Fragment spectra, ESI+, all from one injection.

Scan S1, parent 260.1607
70.0658(17) <C4H8N+>
83.0609(41) <C4H7N2+>
84.0449(47) <C4H6NO+>
84.0813(49) <C5H10N+>
85.0652(17) <C5H9O+>
86.0968(72) <C5H12N+>
96.0448(27) <C5H6NO+>
130.0498(29) <C5H8NO3+>
132.1019(56) <C6H14NO2+>
196.1445(16) <C10H18N3O+ (loss of CH2O2 + H2O)>
197.1284(57) <C10H17N2O2+ (loss of CH5NO2)>
214.1070(40) <C10H16NO4+ (loss of CH6N2)>
242.1495(100) <C11H20N3O3+ (loss of H2O)>
243.1332(39) <C11H19N2O4+ (loss of NH3)>
Annotation: Ion C11H22N3O4+, likely [M+H]+ of C11H21N3O4; structure open. Class: Carboxylic acids and derivatives. Confidence 0.98. tR 33 s.

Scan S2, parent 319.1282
55.0550(7) <C4H7+>
70.0657(9) <C4H8N+>
84.0813(19) <C5H10N+>
86.0969(5) <C5H12N+>
101.0601(9) <C5H9O2+>
116.0711(7) <C5H10NO2+>
173.1067(7) <C11H13N2+>
211.0865(82) <C13H11N2O+>
212.0902(6)
218.0801(8)
223.0863(10) <C14H11N2O+ (loss of C2H8O4)>
301.1180(100) <C16H17N2O4+ (loss of H2O)>
302.1204(9)
319.1293(69) <C16H19N2O5+ (precursor)>
Annotation: Ion C16H19N2O5+, likely [M+H]+ of C16H18N2O5; structure open. Confidence 0.79. tR 34 s.
Ranked candidates for C16H18N2O5 [M+H]+: 1-(9H-pyrido[3,4-b]indol-1-yl)pentane-1,2,3,4,5-pentol, OCC(O)C(O)C(O)C(O)c1nccc2c1[nH]c1ccccc12 (in silico) 11%; OCc1cc2c([nH]c3ccccc32)c(C(O)C(O)C(O)CO)n1 6%; 1-(1H-perimidin-2-yl)pentane-1,2,3,4,5-pentol, OCC(O)C(O)C(O)C(O)C1=Nc2cccc3cccc(c23)N1 4%; not listed 79%

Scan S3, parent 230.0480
70.0658(8) <C4H8N+>
84.0813(6) <C5H10N+>
100.0220(5) <C4H6NS+>
115.0214(13) <C5H7OS+>
126.0550(28) <C6H8NO2+>
133.0318(14) <C5H9O2S+ (loss of C4H3NO2)>
134.0353(14)
135.0275(20)
140.0704(7) <C7H10NO2+ (loss of C2H2O2S)>
156.0476(8) <C7H10NOS+ (loss of C2H2O3)>
166.0320(5) <C8H8NOS+ (loss of CH2O2 + H2O)>
184.0426(100) <C8H10NO2S+ (loss of CH2O2)>
202.0528(5) <C8H12NO3S+ (loss of CO)>
230.0478(88) <C9H12NO4S+ (precursor)>
Annotation: Tentative composition C9H12NO4S+. Confidence 0.77. tR 34 s.

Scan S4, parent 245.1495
55.0550(7) <C4H7+>
70.0658(15) <C4H8N+>
83.0497(5) <C5H7O+>
84.0813(29) <C5H10N+>
86.0968(5) <C5H12N+>
100.0761(37) <C5H10NO+>
101.0601(27) <C5H9O2+>
116.0710(6) <C5H10NO2+>
118.0865(17) <C5H12NO2+>
130.0865(5) <C6H12NO2+>
180.1010(5)
198.1257(7)
200.1282(6) <C10H18NO3+ (loss of CH3NO)>
245.1496(100) <C11H21N2O4+ (precursor)>
Annotation: The ion is C11H21N2O4+. Class: Carboxylic acids and derivatives. Confidence 1.00. tR 27 s.

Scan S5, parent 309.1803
70.0657(23) <C4H8N+>
84.0813(25) <C5H10N+>
86.0968(5) <C5H12N+>
98.0603(5) <C5H8NO+>
101.0598(5) <C5H9O2+>
116.0710(8) <C5H10NO2+>
126.0552(5) <C6H8NO2+>
130.0859(5) <C6H12NO2+>
192.1023(4) <C11H14NO2+>
195.1123(10) <C10H15N2O2+>
209.1282(5) <C11H17N2O2+>
213.1235(14) <C10H17N2O3+ (loss of C6H8O)>
291.1704(8) <C16H23N2O3+ (loss of H2O)>
309.1809(100) <C16H25N2O4+ (precursor)>
Annotation: The ion is C16H25N2O4+. Confidence 0.92. tR 34 s.

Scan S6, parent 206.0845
61.0114(15) <C2H5S+>
70.0658(7) <C4H8N+>
72.0814(8)
84.0813(19)
95.0608(11)
100.0762(5) <C5H10NO+>
112.0760(100) <C6H10NO+ (loss of C2H6O2S)>
133.0318(37) <C5H9O2S+ (loss of C3H7NO)>
135.0916(6)
160.0790(87) <C7H14NOS+ (loss of CH2O2)>
162.1025(10)
178.0724(8)
188.1288(6)
206.0831(18) <C8H16NO3S+ (precursor)>
Annotation: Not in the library, but it fragments like Methionine (CSCCC(N)C(=O)O) offset by +56.0262 = +C3H4O. Ion C8H16NO3S+, neutral C8H15NO3S. The formula is firmer than the structure. tR 24 s.

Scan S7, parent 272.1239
70.0658(15) <C4H8N+>
81.0453(14) <C4H5N2+>
84.0813(55) <C5H10N+>
89.0425(7)
122.0714(64) <C6H8N3+>
128.0706(7) <C6H10NO2+>
130.0863(31) <C6H12NO2+>
194.0926(7) <C9H12N3O2+ (loss of C2H6O3)>
212.1030(22) <C9H14N3O3+ (loss of C2H4O2)>
226.1192(13) <C10H16N3O3+ (loss of CH2O2)>
236.1032(13) <C11H14N3O3+ (loss of 2 H2O)>
242.1134(19) <C10H16N3O4+ (loss of CH2O)>
254.1140(27) <C11H16N3O4+ (loss of H2O)>
272.1240(100) <C11H18N3O5+ (precursor)>
Annotation: The ion is C11H18N3O5+. Confidence 0.98. tR 22 s.

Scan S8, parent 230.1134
70.0658(23) <C4H8N+>
81.0341(14) <C5H5O+>
84.0813(10) <C5H10N+>
100.0761(33) <C5H10NO+>
114.0665(6) <C4H8N3O+>
115.0869(8) <C5H11N2O+>
116.0709(6) <C5H10NO2+>
159.0766(7) <C6H11N2O3+ (loss of C3H5NO)>
182.0810(5)
184.1083(23) <C8H14N3O2+ (loss of CH2O2)>
193.0971(6)
203.0397(6)
211.1075(8)
230.1151(100) <C9H16N3O4+ (precursor)>
Annotation: The ion is C9H16N3O4+. Confidence 0.92. tR 23 s.

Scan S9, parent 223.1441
55.0550(49) <C4H7+>
59.0499(8) <C3H7O+>
70.0658(7) <C4H8N+>
83.0497(29) <C5H7O+>
84.0813(21) <C5H10N+>
101.0601(100) <C5H9O2+>
106.0655(6) <C7H8N+>
123.0557(14) <C6H7N2O+>
123.0918(89) <C7H11N2+>
124.0396(8) <C6H6NO2+ (loss of C6H13N)>
124.0758(27) <C7H10NO+ (loss of C5H9NO)>
178.0716(7)
205.0971(17)
223.1436(94) <C12H19N2O2+ (precursor)>
Annotation: Tentative composition C12H19N2O2+. Confidence 0.64. tR 25 s.

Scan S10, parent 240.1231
55.0550(19) <C4H7+>
70.0658(15) <C4H8N+>
84.0813(38) <C5H10N+>
101.0601(34) <C5H9O2+>
111.0442(12) <C6H7O2+>
112.0760(11) <C6H10NO+>
122.0599(20) <C7H8NO+>
126.0915(19) <C7H12NO+>
140.0342(21) <C6H6NO3+>
140.0705(36) <C7H10NO2+>
167.0702(23) <C9H11O3+ (loss of C3H7NO)>
204.1013(11) <C12H14NO2+ (loss of 2 H2O)>
222.1115(15)
240.1220(100) <C12H18NO4+ (precursor)>
Annotation: The ion is C12H18NO4+. Confidence 0.98. tR 25 s.
Ranked candidates for C12H17NO4 [M+H]+: O=C(O)C1(NCc2ccc(CO)o2)CCCC1 14%; not listed 86%

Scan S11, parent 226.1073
55.0550(27) <C4H7+>
59.0499(5) <C3H7O+>
70.0658(11) <C4H8N+>
83.0497(13) <C5H7O+>
84.0813(26) <C5H10N+>
96.0448(9) <C5H6NO+>
101.0601(56) <C5H9O2+>
108.0447(38) <C6H6NO+>
116.0708(9) <C5H10NO2+>
126.0551(100) <C6H8NO2+>
179.1178(9)
208.0954(8)
209.1283(13)
226.1065(79) <C11H16NO4+ (precursor)>
Annotation: The ion is C11H16NO4+. Confidence 1.00. tR 22 s.

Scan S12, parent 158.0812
70.0659(2)
84.0450(24) <C4H6NO+ (loss of C3H6O2)>
84.0814(4) <C5H10N+ (loss of C2H2O3)>
97.0080(5)
98.0605(13) <C5H8NO+ (loss of C2H4O2)>
106.9923(4)
112.0760(81) <C6H10NO+ (loss of CH2O2)>
112.1123(27)
113.0793(3)
125.0026(12)
130.0500(3)
130.0866(5) <C6H12NO2+ (loss of CO)>
140.0704(6) <C7H10NO2+ (loss of H2O)>
158.0812(100) <C7H12NO3+ (precursor)>
Annotation: The ion is C7H12NO3+. Confidence 1.00. tR 31 s.
Ranked candidates: 2-(ethylamino)pentanedioic acid, CCNC(CCC(=O)O)C(=O)O as [M+H-H2O]+ 10%; 1-ethyl-5-oxopyrrolidine-2-carboxylic acid, CCN1C(=O)CCC1C(=O)O as [M+H]+ 6%; not listed 84%

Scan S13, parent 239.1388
55.0551(10) <C4H7+>
70.0659(9) <C4H8N+>
84.0813(32) <C5H10N+>
101.0600(20) <C5H9O2+>
120.0809(11) <C8H10N+>
122.0599(10) <C7H8NO+>
138.0911(10) <C8H12NO+>
139.0861(10) <C7H11N2O+>
140.0707(12) <C7H10NO2+ (loss of C5H9NO)>
175.1231(9) <C11H15N2+ (loss of CH2O2 + H2O)>
195.1127(9) <C10H15N2O2+ (loss of C2H4O)>
221.1279(9) <C12H17N2O2+ (loss of H2O)>
222.1124(6) <C12H16NO3+ (loss of NH3)>
239.1383(100) <C12H19N2O3+ (precursor)>
Annotation: The ion is C12H19N2O3+. Confidence 0.97. tR 32 s.

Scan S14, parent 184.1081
70.0651(3)
83.0607(3)
84.0813(8) <C5H10N+>
87.0445(3)
98.0717(8) <C4H8N3+ (loss of C4H6O2)>
137.0702(3)
138.0550(5) <C7H8NO2+ (loss of CH6N2)>
139.0862(3)
148.0391(7)
148.0869(5) <C8H10N3+ (loss of 2 H2O)>
166.0499(25)
166.0974(100) <C8H12N3O+ (loss of H2O)>
167.1014(4)
184.1083(92) <C8H14N3O2+ (precursor)>
Annotation: Ion C8H14N3O2+, likely [M+H]+ of C8H13N3O2; structure open. Confidence 0.76. tR 29 s.

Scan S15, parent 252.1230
55.0550(19) <C4H7+>
59.0612(7)
70.0658(7) <C4H8N+>
83.0496(10) <C5H7O+>
84.0813(26) <C5H10N+>
101.0601(39) <C5H9O2+>
117.0547(7) <C5H9O3+>
122.0712(9)
130.0864(7) <C6H12NO2+>
136.0618(59)
151.0863(7)
152.0705(63) <C8H10NO2+>
153.0645(8)
252.1223(100) <C13H18NO4+ (precursor)>
Annotation: The ion is C13H18NO4+. Confidence 0.99. tR 26 s.

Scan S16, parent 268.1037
55.0551(4) <C4H7+>
70.0658(6) <C4H8N+>
84.0813(11) <C5H10N+>
101.0601(8) <C5H9O2+>
110.0715(3)
122.0714(7) <C6H8N3+>
130.0864(2)
136.0618(100) <C5H6N5+>
150.0548(4)
152.0566(4)
167.0815(4) <C8H11N2O2+>
168.0654(5) <C8H10NO3+>
197.0556(18) <C8H9N2O4+ (loss of C2H5N3)>
211.1065(3)
Annotation: Ion C10H14N5O4+, likely [M+H]+ of C10H13N5O4; structure open. Confidence 0.91. tR 23 s.
Ranked candidates for C10H13N5O4 [M+H]+: Adenosine, Nc1ncnc2c1ncn2C1OC(CO)C(O)C1O 30%; not listed 70%

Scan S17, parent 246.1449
70.0658(20) <C4H8N+>
83.0497(35) <C5H7O+>
84.0813(38) <C5H10N+>
86.0968(16) <C5H12N+>
100.0761(64) <C5H10NO+>
101.0601(31) <C5H9O2+>
116.0707(26) <C5H10NO2+>
118.0863(19) <C5H12NO2+>
141.1019(14) <C7H13N2O+>
166.0865(15) <C9H12NO2+ (loss of CH8N2O2)>
182.1171(27)
200.1268(20)
228.1224(30)
246.1457(100) <C10H20N3O4+ (precursor)>
Annotation: Ion C10H20N3O4+, likely [M+H]+ of C10H19N3O4; structure open. Confidence 0.94. tR 33 s.

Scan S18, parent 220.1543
71.0861(4)
84.0814(11) <C5H10N+>
88.1125(6) <C5H14N+>
100.1125(4)
126.0915(7) <C7H12NO+ (loss of C3H10O3)>
130.1226(6) <C7H16NO+ (loss of C3H6O3)>
133.0316(3)
142.1227(4) <C8H16NO+ (loss of C2H6O3)>
146.0811(33) <C6H12NO3+ (loss of C4H10O)>
174.0945(7)
184.1335(4)
202.1437(100) <C10H20NO3+ (loss of H2O)>
203.1474(5)
220.1544(16) <C10H22NO4+ (precursor)>
Annotation: Ion C10H22NO4+, likely [M+H]+ of C10H21NO4; structure open. Confidence 0.95. tR 29 s.

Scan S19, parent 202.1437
70.0658(10) <C4H8N+>
84.0813(27) <C5H10N+>
86.0969(9) <C5H12N+>
100.0761(7) <C5H10NO+>
101.0602(7) <C5H9O2+>
112.0760(5) <C6H10NO+ (loss of C4H10O2)>
128.0707(6) <C6H10NO2+ (loss of C4H10O)>
142.1224(7) <C8H16NO+ (loss of C2H4O2)>
146.0811(41) <C6H12NO3+ (loss of C4H8)>
156.1019(9) <C8H14NO2+ (loss of C2H6O)>
156.1382(12) <C9H18NO+ (loss of CH2O2)>
184.0972(9)
184.1331(12) <C10H18NO2+ (loss of H2O)>
202.1437(100) <C10H20NO3+ (precursor)>
Annotation: The ion is C10H20NO3+. Confidence 1.00. tR 28 s.

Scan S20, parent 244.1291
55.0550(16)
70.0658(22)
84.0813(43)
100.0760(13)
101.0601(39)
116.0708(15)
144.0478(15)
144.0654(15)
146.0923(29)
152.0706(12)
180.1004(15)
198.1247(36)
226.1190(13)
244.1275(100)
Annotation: Unknown. tR 23 s.

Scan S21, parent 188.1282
70.0658(6) <C4H8N+>
72.0814(5) <C4H10N+>
74.0607(7)
84.0813(16) <C5H10N+>
86.0606(13) <C4H8NO+>
86.0969(6) <C5H12N+>
100.0761(6) <C5H10NO+ (loss of C4H8O2)>
126.0915(5) <C7H12NO+ (loss of C2H6O2)>
128.0707(21) <C6H10NO2+ (loss of C3H8O)>
142.0863(13) <C7H12NO2+ (loss of C2H6O)>
142.1227(100) <C8H16NO+ (loss of CH2O2)>
146.0602(4)
170.0813(5)
188.1284(17) <C9H18NO3+ (precursor)>
Annotation: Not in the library, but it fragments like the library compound (CCC=CC(=O)NC(C(=O)O)C(C)C) offset by -12.0000 = -C. Likely C9H17NO3, observed as [M+H]+. The link is tentative. tR 26 s.

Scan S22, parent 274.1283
70.0658(50) <C4H8N+>
72.0815(18) <C4H10N+>
84.0813(100) <C5H10N+>
85.0652(28) <C5H9O+>
86.0968(23) <C5H12N+>
101.0601(15) <C5H9O2+>
102.0556(20) <C4H8NO2+>
112.0759(16) <C6H10NO+>
116.0707(18) <C5H10NO2+>
128.0708(21) <C6H10NO2+>
130.0864(47) <C6H12NO2+>
210.1121(33) <C11H16NO3+ (loss of CH2O2 + H2O)>
256.1175(19) <C12H18NO5+ (loss of H2O)>
274.1313(29) <C12H20NO6+ (precursor)>
Annotation: Tentative composition C12H20NO6+. Another ion of the same compound would help confirm this. Confidence 0.72. tR 31 s.

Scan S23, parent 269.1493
55.0550(9) <C4H7+>
69.0454(13) <C3H5N2+>
70.0658(11) <C4H8N+>
84.0813(29) <C5H10N+>
101.0601(20) <C5H9O2+>
110.0716(12)
136.0618(11)
151.0863(6) <C8H11N2O+>
152.0705(12) <C8H10NO2+>
169.0971(25) <C8H13N2O2+>
211.1077(22) <C10H15N2O3+ (loss of C3H6O)>
251.1363(6)
252.1225(9) <C13H18NO4+ (loss of NH3)>
269.1495(100) <C13H21N2O4+ (precursor)>
Annotation: Tentative composition C13H21N2O4+. Confidence 0.78. tR 27 s.

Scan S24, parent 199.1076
70.0658(13) <C4H8N+>
72.0814(8) <C4H10N+>
84.0813(18) <C5H10N+>
114.0665(7)
133.0762(10) <C8H9N2+ (loss of CH6O3)>
135.0915(6) <C8H11N2+ (loss of CH2O2 + H2O)>
139.0865(28) <C7H11N2O+ (loss of C2H4O2)>
151.0865(12) <C8H11N2O+ (loss of CH4O2)>
152.0706(9) <C8H10NO2+ (loss of CH5NO)>
154.0979(7)
163.0865(59) <C9H11N2O+ (loss of 2 H2O)>
181.0970(53) <C9H13N2O2+ (loss of H2O)>
182.0921(7)
199.1081(100) <C9H15N2O3+ (precursor)>
Annotation: The ion is C9H15N2O3+. Confidence 0.99. tR 26 s.

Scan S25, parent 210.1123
55.0550(39) <C4H7+>
59.0499(8) <C3H7O+>
81.0340(6) <C5H5O+>
83.0497(21) <C5H7O+>
84.0813(11) <C5H10N+>
101.0601(79) <C5H9O2+>
102.0633(5)
109.0763(43)
110.0603(100) <C6H8NO+>
164.0821(4)
168.0655(8) <C8H10NO3+ (loss of C3H6)>
182.9900(5)
192.1012(5) <C11H14NO2+ (loss of H2O)>
210.1123(71) <C11H16NO3+ (precursor)>
Annotation: The ion is C11H16NO3+. Confidence 0.99. tR 22 s.
Ranked candidates for C11H15NO3 [M+H]+: 5-(4-methyl-2-oxo-1-pyridinyl)pentanoic acid, Cc1ccn(CCCCC(=O)O)c(=O)c1 6%; 5-(3-methyl-2-oxo-1-pyridinyl)pentanoic acid, Cc1cccn(CCCCC(=O)O)c1=O 4%; not listed 90%

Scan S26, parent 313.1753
55.0550(8) <C4H7+>
70.0658(9) <C4H8N+>
83.0496(4) <C5H7O+>
84.0813(21) <C5H10N+>
101.0601(14) <C5H9O2+>
116.0706(4) <C5H10NO2+>
118.0865(14) <C5H12NO2+>
128.0707(4) <C6H10NO2+>
130.0865(7) <C6H12NO2+>
177.1018(5) <C10H13N2O+>
195.1126(4) <C10H15N2O2+>
213.1232(12) <C10H17N2O3+>
223.1431(5)
313.1759(100) <C15H25N2O5+ (precursor)>
Annotation: Tentative composition C15H25N2O5+. Confidence 0.50. tR 23 s.

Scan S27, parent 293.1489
70.0658(25) <C4H8N+>
72.0814(8) <C4H10N+>
84.0450(8) <C4H6NO+>
84.0813(61) <C5H10N+>
86.0970(9) <C5H12N+>
101.0601(10) <C5H9O2+>
116.0708(10) <C5H10NO2+>
130.0861(14) <C6H12NO2+>
136.0755(16) <C8H10NO+>
137.0596(8) <C8H9O2+>
157.0609(8) <C6H9N2O3+>
193.0970(14) <C10H13N2O2+>
247.1069(12) <C13H15N2O3+ (loss of C2H6O)>
293.1496(100) <C15H21N2O4+ (precursor)>
Annotation: Tentative composition C15H21N2O4+. Another ion of the same compound would help confirm this. Confidence 0.87. tR 30 s.

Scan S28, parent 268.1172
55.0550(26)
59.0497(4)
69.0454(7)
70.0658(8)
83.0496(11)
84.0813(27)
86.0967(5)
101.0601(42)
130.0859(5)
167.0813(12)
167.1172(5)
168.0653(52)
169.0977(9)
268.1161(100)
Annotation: No annotation. tR 33 s.

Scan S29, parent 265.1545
55.0551(9) <C4H7+>
70.0658(7) <C4H8N+>
83.0496(5) <C5H7O+>
84.0813(19) <C5H10N+>
101.0601(20) <C5H9O2+>
122.0715(7)
130.0865(3) <C6H12NO2+>
133.0317(3)
135.0915(7) <C8H11N2+>
144.0477(4)
165.1021(29) <C9H13N2O+>
235.1439(12) <C13H19N2O2+ (loss of CH2O)>
246.1337(3)
265.1546(100) <C14H21N2O3+ (precursor)>
Annotation: The ion is C14H21N2O3+. Another ion of the same compound would help confirm this. Confidence 0.94. tR 25 s.

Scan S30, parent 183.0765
84.0449(7) <C4H6NO+ (loss of C4H5NO2)>
84.0813(16) <C5H10N+ (loss of C3HNO3)>
89.0424(34)
109.0759(8) <C6H9N2+ (loss of C2H2O3)>
111.0919(9) <C6H11N2+ (loss of C2O3)>
124.0755(11) <C7H10NO+ (loss of CHNO2)>
136.0762(10)
137.0707(22) <C7H9N2O+ (loss of CH2O2)>
138.0913(17)
139.0865(100) <C7H11N2O+ (loss of CO2)>
165.0658(24) <C8H9N2O2+ (loss of H2O)>
166.0851(9)
166.0977(7)
183.0765(56) <C8H11N2O3+ (precursor)>
Annotation: The ion is C8H11N2O3+. Confidence 0.97. tR 34 s.

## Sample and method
Sample origin: Rattus norvegicus
Mass spectrometer: Q Exactive
Preparation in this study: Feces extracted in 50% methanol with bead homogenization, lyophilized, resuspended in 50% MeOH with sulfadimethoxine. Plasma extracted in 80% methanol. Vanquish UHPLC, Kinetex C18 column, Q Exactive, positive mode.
Sample: method: C18 reverse phase, positive mode, Q Exactive; strain: Sprague Dawley; material: feces; latitude and longitude as deposited: 42.06 N, 87.67 W; extract: methanol-water methanol-water (1:1); treatment: control diet; time: time point 1
Study: ONR Primary - Stool and Plasma
